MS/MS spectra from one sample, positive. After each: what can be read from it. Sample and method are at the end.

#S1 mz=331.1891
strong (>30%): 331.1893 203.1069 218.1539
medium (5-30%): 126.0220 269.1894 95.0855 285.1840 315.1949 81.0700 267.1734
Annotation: Composition C20H27O4+; not identified further. It comes off at 267 s.
Annotated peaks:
  81.0700: C6H9+
  95.0855: C7H11+
  203.1069: C13H15O2+ (loss of C7H12O2)
  267.1734: C19H23O+ (loss of CH2O2 + H2O)
  269.1894: C19H25O+ (loss of CH2O3)
  285.1840: C19H25O2+ (loss of CH2O2)
  331.1893: C20H27O4+ (precursor)

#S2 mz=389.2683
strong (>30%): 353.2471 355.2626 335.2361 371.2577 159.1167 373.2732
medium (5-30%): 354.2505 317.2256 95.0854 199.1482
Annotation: Composition C24H37O4+; not identified further. It comes off at 247 s.
Annotated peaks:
  95.0854: C7H11+
  159.1167: C12H15+
  199.1482: C15H19+ (loss of C9H18O4)
  317.2256: C24H29+ (loss of H8O4)
  335.2361: C24H31O+ (loss of 3 H2O)
  353.2471: C24H33O2+ (loss of 2 H2O)
  371.2577: C24H35O3+ (loss of H2O)

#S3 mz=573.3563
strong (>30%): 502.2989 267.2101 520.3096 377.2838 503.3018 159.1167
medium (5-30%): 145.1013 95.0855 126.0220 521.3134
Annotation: Likely formula C29H49NO7S ([M+NH4]+, ion C29H53N2O7S+). Class: Steroids and steroid derivatives. It comes off at 247 s.
Annotated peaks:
  95.0855: C7H11+
  126.0220: C2H8NO3S+
  145.1013: C11H13+
  159.1167: C12H15+
  267.2101: C20H27+
  502.2989: C29H44NO4S+ (loss of H9NO3)
  520.3096: C29H46NO5S+ (loss of 2 H2O + NH3)

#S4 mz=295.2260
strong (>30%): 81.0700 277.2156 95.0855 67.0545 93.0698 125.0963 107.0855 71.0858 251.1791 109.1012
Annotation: Composition C18H31O3+; not identified further. It comes off at 253 s.
Annotated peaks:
  67.0545: C5H7+
  71.0858: C5H11+
  81.0700: C6H9+
  93.0698: C7H9+
  95.0855: C7H11+
  107.0855: C8H11+ (loss of C10H20O3)
  109.1012: C8H13+ (loss of C10H18O3)
  125.0963: C8H13O+ (loss of C10H18O2)
  277.2156: C18H29O2+ (loss of H2O)

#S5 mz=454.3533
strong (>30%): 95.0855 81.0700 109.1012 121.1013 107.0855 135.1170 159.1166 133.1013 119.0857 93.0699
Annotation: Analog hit: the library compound | CCC1C(O)C2C(CC(O)C3(C)C(C(C)CC(C)C(=O)O)CCC23)C2(C)CCC(O)CC12 | [M+NH4]+ | delta -14.0157 | -CH2. Likely C26H44O5, observed as [M+NH4]+. The formula is firmer than the structure. It comes off at 273 s.
Annotated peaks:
  81.0700: C6H9+
  93.0699: C7H9+
  95.0855: C7H11+
  107.0855: C8H11+
  109.1012: C8H13+
  119.0857: C9H11+
  135.1170: C10H15+
  159.1166: C12H15+

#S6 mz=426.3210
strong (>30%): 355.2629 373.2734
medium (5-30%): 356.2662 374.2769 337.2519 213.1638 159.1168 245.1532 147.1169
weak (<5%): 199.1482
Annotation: Neutral formula C24H40O5 ([M+NH4]+); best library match cholic acid, SMILES CC(CCC(=O)O)C1CCC2C3C(O)CC4CC(O)CCC4(C)C3CC(O)C12C. Class: Lipids and lipid-like molecules > Steroids and steroid derivatives. It comes off at 265 s.
Annotated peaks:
  159.1168: C12H15+
  199.1482: C15H19+
  213.1638: C16H21+
  337.2519: C24H33O+ (loss of H11NO4)
  355.2629: C24H35O2+ (loss of H9NO3)
  373.2734: C24H37O3+ (loss of 2 H2O + NH3)

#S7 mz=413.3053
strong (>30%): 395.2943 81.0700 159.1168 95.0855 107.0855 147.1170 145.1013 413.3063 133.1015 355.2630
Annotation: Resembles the [M+H-H2O]+ spectrum of 9-acetyl-17-hydroxy-10,14-dimethyl-20-oxahexacyclo[11.9.0.0<2,10>.0<4,9>.0<14, 19>.0<19,21>]docosane (CC(=O)C12CCCCC1CC1C3CC4OC45CC(O)CCC5(C)C3CCC12C, m/z 369.2788); the precursor differs by +C2H4O. That gives C27H41O3+. Treat the relationship as a lead only. It comes off at 256 s.
Annotated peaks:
  81.0700: C6H9+
  95.0855: C7H11+
  107.0855: C8H11+
  145.1013: C11H13+
  159.1168: C12H15+
  395.2943: C27H39O2+ (loss of H2O)
  413.3063: C27H41O3+ (precursor)

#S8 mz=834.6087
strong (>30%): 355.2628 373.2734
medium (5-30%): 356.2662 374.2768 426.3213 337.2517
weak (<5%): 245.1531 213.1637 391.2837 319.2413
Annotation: Tentative composition C48H84NO10+. It comes off at 272 s.
Annotated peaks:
  213.1637: C16H21+
  245.1531: C16H21O2+
  319.2413: C24H31+
  337.2517: C24H33O+
  355.2628: C24H35O2+
  373.2734: C24H37O3+
  391.2837: C24H39O4+
  426.3213: C24H44NO5+

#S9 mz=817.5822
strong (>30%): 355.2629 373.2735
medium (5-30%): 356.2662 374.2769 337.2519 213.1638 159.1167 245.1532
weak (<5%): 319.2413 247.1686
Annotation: Composition C48H81O10+; not identified further. Class: Steroids and steroid derivatives. It comes off at 267 s.
Chance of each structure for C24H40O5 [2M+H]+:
  cholic acid, CC(CCC(=O)O)C1CCC2C3C(O)CC4CC(O)CCC4(C)C3CC(O)C12C 30%
  not listed 70%
Annotated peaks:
  159.1167: C12H15+
  213.1638: C16H21+
  245.1532: C16H21O2+
  247.1686: C16H23O2+
  319.2413: C24H31+
  337.2519: C24H33O+
  355.2629: C24H35O2+
  373.2735: C24H37O3+

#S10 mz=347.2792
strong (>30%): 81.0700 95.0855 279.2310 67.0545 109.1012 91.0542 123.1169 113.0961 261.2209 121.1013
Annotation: Likely formula C19H38O5 ([M+H]+, ion C19H39O5+). Class: Fatty Acyls. It comes off at 276 s.
Chance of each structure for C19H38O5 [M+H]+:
  methyl (9S,12S,13S)-9,12,13-trihydroxyoctadecanoate, CCCCCC(O)C(O)CCC(O)CCCCCCCC(=O)OC 30%
  methyl 9,10,13-trihydroxyoctadecanoate, CCCCCC(O)CCC(O)C(O)CCCCCCCC(=O)OC 5%
  methyl 9,10,12-trihydroxyoctadecanoate, CCCCCCC(O)CC(O)C(O)CCCCCCCC(=O)OC 3%
  CCCCCC(O)C(O)CC(O)CCCCCCCCC(=O)OC (in silico) 3%
  not listed 59%
Annotated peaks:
  67.0545: C5H7+
  81.0700: C6H9+
  91.0542: C7H7+
  95.0855: C7H11+
  109.1012: C8H13+
  113.0961: C7H13O+
  123.1169: C9H15+
  261.2209: C18H29O+ (loss of CH10O4)
  279.2310: C18H31O2+ (loss of CH8O3)

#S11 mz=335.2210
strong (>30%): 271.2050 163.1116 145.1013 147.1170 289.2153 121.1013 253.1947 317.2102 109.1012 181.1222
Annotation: Likely formula C20H30O4 ([M+H]+, ion C20H31O4+). It comes off at 276 s.
Chance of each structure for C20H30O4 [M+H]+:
  C=CC1(C)CC(O)C2(CCC3C(C)(C(=O)O)CCCC3(C)C2=O)C1 14%
  CC1(C(=O)O)CCCC2(C)C3CCC4CC3(CCC12)CC4C(=O)O 6%
  CC(C)C1=CC23CCC4C(C)(C(=O)O)CCCC4(C)C2CC1OO3 5%
  CC1C(=O)C23CCC4C(C)(C(=O)O)CCCC4(C)C2(O)CCC1C3 4%
  Agathic acid, C=C1CCC2C(C)(C(=O)O)CCCC2(C)C1CCC(C)=CC(=O)O 3%
  not listed 68%
Annotated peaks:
  109.1012: C8H13+
  145.1013: C11H13+ (loss of C9H18O4)
  163.1116: C11H15O+ (loss of C9H16O3)
  181.1222: C11H17O2+ (loss of C9H14O2)
  253.1947: C19H25+ (loss of CH6O4)
  271.2050: C19H27O+ (loss of CH2O2 + H2O)
  289.2153: C19H29O2+ (loss of CH2O2)
  317.2102: C20H29O3+ (loss of H2O)

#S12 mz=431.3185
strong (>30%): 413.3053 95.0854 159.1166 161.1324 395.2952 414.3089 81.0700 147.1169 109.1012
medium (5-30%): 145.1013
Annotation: Composition C27H43O4+; not identified further. Class: Steroids and steroid derivatives. It comes off at 246 s.
Annotated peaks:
  81.0700: C6H9+
  95.0854: C7H11+
  109.1012: C8H13+
  145.1013: C11H13+
  159.1166: C12H15+
  161.1324: C12H17+
  395.2952: C27H39O2+ (loss of 2 H2O)
  413.3053: C27H41O3+ (loss of H2O)

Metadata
Source: Mus musculus
Mass spectrometer: Q-Exactive
Preparation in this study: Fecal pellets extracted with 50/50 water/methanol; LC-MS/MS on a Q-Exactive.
Sample: treatment: intermittent hypoxia (IHH); medium: high-fat diet; dose: 4 weeks; cage: 9; setting: In chamber; latitude and longitude as deposited: 32.84 N, 117.26 W; genotype: LDLR knockout; time: collection 5; material: feces; extract: 50/50 water/methanol
Title: Mouse Fecal Metabolites
Keywords: Mouse, Fecal, Feces
